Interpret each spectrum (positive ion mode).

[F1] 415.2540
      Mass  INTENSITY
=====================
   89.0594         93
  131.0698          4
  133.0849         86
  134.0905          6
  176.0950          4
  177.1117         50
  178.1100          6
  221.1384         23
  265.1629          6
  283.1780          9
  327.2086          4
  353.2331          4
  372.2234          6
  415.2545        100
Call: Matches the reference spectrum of Nonaethylene glycol. Formula C18H38O10, ion [M+H]+, structure OCCOCCOCCOCCOCCOCCOCCOCCOCCO. Isomers are not excluded. Elutes at 157 s.
Peak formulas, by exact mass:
- 89.0594 C4H9O2+
- 131.0698 C6H11O3+
- 221.1384 C10H21O5+ loss of C8H18O5
- 265.1629 C12H25O6+ loss of C6H14O4
- 415.2545 precursor

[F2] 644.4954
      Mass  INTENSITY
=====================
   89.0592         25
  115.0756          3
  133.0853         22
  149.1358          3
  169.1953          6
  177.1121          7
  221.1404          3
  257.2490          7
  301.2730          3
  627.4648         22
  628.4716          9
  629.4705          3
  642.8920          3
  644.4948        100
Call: C32H70NO11+; most likely C32H66O11 as [M+NH4]+. No structure assigned. Class: Organooxygen compounds. Elutes at 392 s.
Candidates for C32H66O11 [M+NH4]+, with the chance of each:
- CCCCCCCCCCCCOCCOCCOCCOCCOCCOCCOCCOCCOCCOCCO, p=0.51
- not listed, p=0.49
Peak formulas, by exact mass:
- 89.0592 C4H9O2+
- 115.0756 C6H11O2+
- 169.1953 C12H25+
- 221.1404 C13H19NO2+•
- 301.2730 C18H37O3+
- 627.4648 C32H67O11+ loss of NH3
- 644.4948 precursor

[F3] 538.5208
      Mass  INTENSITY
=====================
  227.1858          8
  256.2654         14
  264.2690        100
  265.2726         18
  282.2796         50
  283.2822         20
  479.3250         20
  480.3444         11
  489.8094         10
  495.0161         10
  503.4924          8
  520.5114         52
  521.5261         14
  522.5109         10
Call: ceramide; Cer 18:1;O2/16:0; C34H67NO3; [M+H]+. Double-bond positions are not determined. Elutes at 595 s.
Peak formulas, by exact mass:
- 264.2690 C18H34N+
- 282.2796 C18H36NO+

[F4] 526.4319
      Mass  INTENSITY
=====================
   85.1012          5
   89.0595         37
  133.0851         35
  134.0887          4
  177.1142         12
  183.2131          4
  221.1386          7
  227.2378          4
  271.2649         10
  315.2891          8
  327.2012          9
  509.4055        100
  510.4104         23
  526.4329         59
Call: C27H60NO8+; most likely C27H56O8 as [M+NH4]+. No structure assigned. Elutes at 415 s.
Candidates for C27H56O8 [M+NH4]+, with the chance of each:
- CCCCCCCCCCCCCOCCOCCOCCOCCOCCOCCOCCO, p=0.23
- CC(C)CCCCCCCCCCOCCOCCOCCOCCOCCOCCOCCO, p=0.16
- not listed, p=0.61
Peak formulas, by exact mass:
- 85.1012 C6H13+
- 227.2378 C15H31O+
- 327.2012 C14H31O8+ loss of C13H29N
- 509.4055 C27H57O8+ loss of NH3
- 526.4329 precursor

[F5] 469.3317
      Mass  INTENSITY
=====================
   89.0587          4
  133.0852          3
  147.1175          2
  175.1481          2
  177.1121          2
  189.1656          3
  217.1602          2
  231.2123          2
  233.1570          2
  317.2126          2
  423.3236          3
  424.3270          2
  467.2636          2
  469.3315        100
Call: Composition C30H45O4+; not identified further. Elutes at 387 s.
Peak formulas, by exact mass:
- 147.1175 C11H15+
- 175.1481 C13H19+
- 423.3236 C29H43O2+ loss of CH2O2
- 469.3315 precursor

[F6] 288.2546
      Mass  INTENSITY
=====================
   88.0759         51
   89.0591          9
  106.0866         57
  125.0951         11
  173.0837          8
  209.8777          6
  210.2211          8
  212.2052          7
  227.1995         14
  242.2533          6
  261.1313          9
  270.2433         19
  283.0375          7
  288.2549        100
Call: [M+H]+ of C16H33NO3: Lauryl diethanolamide, CCCCCCCCCCCC(=O)N(CCO)CCO, or an isomer much like it. Elutes at 311 s.
Candidates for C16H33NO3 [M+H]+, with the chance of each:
- Lauryl diethanolamide, CCCCCCCCCCCC(=O)N(CCO)CCO, p=0.15
- not listed, p=0.85
Peak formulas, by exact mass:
- 88.0759 C4H10NO+
- 106.0866 C4H12NO2+ loss of C12H22O
- 125.0951 C8H13O+ loss of C8H21NO2
- 210.2211 C14H28N+ loss of C2H6O3
- 227.1995 C14H27O2+ loss of C2H7NO
- 270.2433 C16H32NO2+ loss of H2O
- 288.2549 precursor

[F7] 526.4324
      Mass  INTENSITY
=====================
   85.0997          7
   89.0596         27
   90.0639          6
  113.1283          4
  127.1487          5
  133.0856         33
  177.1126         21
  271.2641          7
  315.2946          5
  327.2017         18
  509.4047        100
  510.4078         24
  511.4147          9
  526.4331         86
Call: C27H60NO8+; most likely C27H56O8 as [M+NH4]+. No structure assigned. Elutes at 415 s.
Candidates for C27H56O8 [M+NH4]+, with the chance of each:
- CCCCCCCCCCCCCOCCOCCOCCOCCOCCOCCOCCO, p=0.23
- CC(C)CCCCCCCCCCOCCOCCOCCOCCOCCOCCOCCO, p=0.16
- not listed, p=0.61
Peak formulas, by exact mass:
- 127.1487 C9H19+
- 271.2641 C17H35O2+
- 327.2017 C14H31O8+ loss of C13H29N
- 509.4047 C27H57O8+ loss of NH3
- 526.4331 precursor

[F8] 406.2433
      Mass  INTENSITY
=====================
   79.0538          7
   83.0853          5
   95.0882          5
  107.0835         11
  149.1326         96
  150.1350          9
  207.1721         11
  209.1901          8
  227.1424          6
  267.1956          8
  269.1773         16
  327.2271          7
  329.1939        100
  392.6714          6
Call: C19H36NO8+; most likely C19H32O8 as [M+NH4]+. No structure assigned. Class: Carboxylic acids and derivatives. Elutes at 315 s.
Peak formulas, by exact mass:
- 79.0538 C6H7+
- 83.0853 C6H11+
- 149.1326 C11H17+
- 209.1901 C14H25O+ loss of C5H11NO7
- 227.1424 C16H19O+ loss of C3H17NO7
- 267.1956 C16H27O3+ loss of C3H9NO5
- 269.1773 C18H23NO+•
- 329.1939 C17H29O6+ loss of C2H7NO2

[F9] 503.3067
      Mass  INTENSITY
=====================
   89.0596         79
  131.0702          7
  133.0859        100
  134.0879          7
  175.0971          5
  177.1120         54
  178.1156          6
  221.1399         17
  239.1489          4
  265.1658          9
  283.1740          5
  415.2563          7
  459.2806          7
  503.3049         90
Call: [M+H]+ of undecaethylene glycol (C22H46O12); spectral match. OCCOCCOCCOCCOCCOCCOCCOCCOCCOCCOCCO Isomers are not excluded. Elutes at 167 s.
Peak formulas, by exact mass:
- 89.0596 C4H9O2+
- 131.0702 C6H11O3+
- 175.0971 C8H15O4+
- 239.1489 C10H23O6+
- 283.1740 C12H27O7+
- 459.2806 C20H43O11+ loss of C2H4O
- 503.3049 precursor

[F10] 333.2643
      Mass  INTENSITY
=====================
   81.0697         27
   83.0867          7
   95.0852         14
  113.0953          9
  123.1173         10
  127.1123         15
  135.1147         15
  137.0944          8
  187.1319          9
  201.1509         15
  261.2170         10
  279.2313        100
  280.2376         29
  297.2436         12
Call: C18H37O5+; most likely C18H36O5 as [M+H]+. No structure assigned. Elutes at 286 s.
Candidates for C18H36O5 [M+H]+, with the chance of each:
- 10,11,12-trihydroxyoctadecanoic acid, CCCCCCC(O)C(O)C(O)CCCCCCCCC(=O)O, p=0.09
- 9,11,12-trihydroxyoctadecanoic acid, CCCCCCC(O)C(O)CC(O)CCCCCCCC(=O)O, p=0.04
- 9,10,12-trihydroxyoctadecanoic acid, CCCCCCC(O)CC(O)C(O)CCCCCCCC(=O)O, p=0.04
- Isophloionolic acid, O=C(O)CCCCCCCC(O)C(O)CCCCCCCCO, p=0.03
- not listed, p=0.80
Peak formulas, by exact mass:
- 81.0697 C6H9+
- 95.0852 C7H11+
- 113.0953 C7H13O+
- 123.1173 C9H15+
- 127.1123 C8H15O+
- 187.1319 C10H19O3+ loss of C8H18O2
- 279.2313 C18H31O2+ loss of 3 H2O
- 297.2436 C18H33O3+ loss of 2 H2O

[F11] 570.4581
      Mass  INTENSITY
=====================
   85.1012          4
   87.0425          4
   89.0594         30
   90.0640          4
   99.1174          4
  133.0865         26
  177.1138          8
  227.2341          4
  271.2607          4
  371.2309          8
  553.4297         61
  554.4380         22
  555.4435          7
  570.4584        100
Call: C29H64NO9+; most likely C29H60O9 as [M+NH4]+. No structure assigned. Elutes at 415 s.
Candidates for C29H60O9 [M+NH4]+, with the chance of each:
- CCCCCCCCCCCCCOCCOCCOCCOCCOCCOCCOCCOCCO, p=0.33
- CC(C)CCCCCCCCCCOCCOCCOCCOCCOCCOCCOCCOCCO, p=0.07
- not listed, p=0.60
Peak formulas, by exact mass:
- 85.1012 C6H13+
- 89.0594 C4H9O2+
- 99.1174 C7H15+
- 553.4297 C29H61O9+ loss of NH3
- 570.4584 precursor

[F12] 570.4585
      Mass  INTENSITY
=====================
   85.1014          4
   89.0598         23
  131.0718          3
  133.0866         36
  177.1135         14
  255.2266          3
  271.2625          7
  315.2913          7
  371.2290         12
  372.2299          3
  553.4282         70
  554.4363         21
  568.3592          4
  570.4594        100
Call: C29H64NO9+; most likely C29H60O9 as [M+NH4]+. No structure assigned. Elutes at 413 s.
Candidates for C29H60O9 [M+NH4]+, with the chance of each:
- CCCCCCCCCCCCCOCCOCCOCCOCCOCCOCCOCCOCCO, p=0.33
- CC(C)CCCCCCCCCCOCCOCCOCCOCCOCCOCCOCCOCCO, p=0.07
- not listed, p=0.60
Peak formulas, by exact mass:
- 85.1014 C6H13+
- 89.0598 C4H9O2+
- 271.2625 C17H35O2+
- 371.2290 C16H35O9+ loss of C13H29N
- 553.4282 C29H61O9+ loss of NH3
- 570.4594 precursor

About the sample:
Sample origin: Homo sapiens
Mass spectrometer: maXis impact HD
Preparation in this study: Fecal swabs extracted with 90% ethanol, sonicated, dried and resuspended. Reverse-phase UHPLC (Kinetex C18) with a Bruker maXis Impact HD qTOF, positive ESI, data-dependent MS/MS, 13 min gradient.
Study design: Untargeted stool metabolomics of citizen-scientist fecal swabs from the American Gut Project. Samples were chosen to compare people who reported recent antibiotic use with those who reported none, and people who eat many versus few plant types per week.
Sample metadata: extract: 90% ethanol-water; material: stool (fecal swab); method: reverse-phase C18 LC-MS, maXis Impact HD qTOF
Dataset: American Gut Phase 1 - Metabolomics
